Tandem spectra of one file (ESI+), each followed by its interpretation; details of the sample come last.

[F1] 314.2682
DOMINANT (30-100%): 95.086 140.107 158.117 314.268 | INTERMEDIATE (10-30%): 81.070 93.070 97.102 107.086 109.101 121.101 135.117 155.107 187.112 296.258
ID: Ion C18H36NO3+, likely [M+H]+ of C18H35NO3; structure open. tR 259 s.
Peaks: 314.268 precursor | 296.258 C18H34NO2+ | 158.117 C8H16NO2+ | 155.107 C9H15O2+ | 140.107 C8H14NO+ | 135.117 C10H15+ | 121.101 C9H13+ | 109.101 C8H13+ | 107.086 C8H11+ | 97.102 C7H13+ | 95.086 C7H11+ | 93.070 C7H9+ | 81.070 C6H9+

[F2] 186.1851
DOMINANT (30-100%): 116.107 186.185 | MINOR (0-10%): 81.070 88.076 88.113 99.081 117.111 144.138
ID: Ion C11H24NO+, likely [M+H]+ of C11H23NO; structure open. tR 259 s.
Peaks: 186.185 precursor | 116.107 C6H14NO+

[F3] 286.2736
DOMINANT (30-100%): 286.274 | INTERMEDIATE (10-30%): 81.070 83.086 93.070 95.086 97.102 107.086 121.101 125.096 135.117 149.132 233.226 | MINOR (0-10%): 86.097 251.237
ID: Composition C17H36NO2+; not identified further. tR 259 s.
Peaks: 286.274 precursor | 251.237 C17H31O+ | 233.226 C17H29+ | 149.132 C11H17+ | 135.117 C10H15+ | 125.096 C8H13O+ | 121.101 C9H13+ | 107.086 C8H11+ | 97.102 C7H13+ | 95.086 C7H11+ | 93.070 C7H9+ | 86.097 C5H12N+ | 83.086 C6H11+ | 81.070 C6H9+

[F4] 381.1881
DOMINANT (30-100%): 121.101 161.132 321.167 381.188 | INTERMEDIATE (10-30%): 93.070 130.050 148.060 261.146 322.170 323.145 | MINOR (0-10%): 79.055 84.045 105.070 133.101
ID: Ion C18H30NaO7+, likely [M+Na]+ of C18H30O7; structure open. tR 259 s.
Peaks: 381.188 precursor | 323.145 C15H24NaO6+ | 321.167 C16H26NaO5+ | 261.146 C14H22NaO3+ | 161.132 C12H17+ | 121.101 C9H13+ | 105.070 C8H9+ | 93.070 C7H9+ | 79.055 C6H7+

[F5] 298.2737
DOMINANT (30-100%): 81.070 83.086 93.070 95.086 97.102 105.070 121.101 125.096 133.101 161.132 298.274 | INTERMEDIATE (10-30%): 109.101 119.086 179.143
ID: Composition C18H36NO2+; not identified further. tR 259 s.
Peaks: 298.274 precursor | 161.132 C12H17+ | 125.096 C8H13O+ | 121.101 C9H13+ | 119.086 C9H11+ | 109.101 C8H13+ | 105.070 C8H9+ | 97.102 C7H13+ | 95.086 C7H11+ | 93.070 C7H9+ | 83.086 C6H11+ | 81.070 C6H9+

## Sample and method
Sample origin: Homo sapiens
MS platform: Q Exactive
Preparation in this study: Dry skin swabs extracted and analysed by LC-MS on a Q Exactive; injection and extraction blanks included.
Time: 12 days since placement
Material: skin swab, left hip (dry swab)
Clinical group: post rupture
Title: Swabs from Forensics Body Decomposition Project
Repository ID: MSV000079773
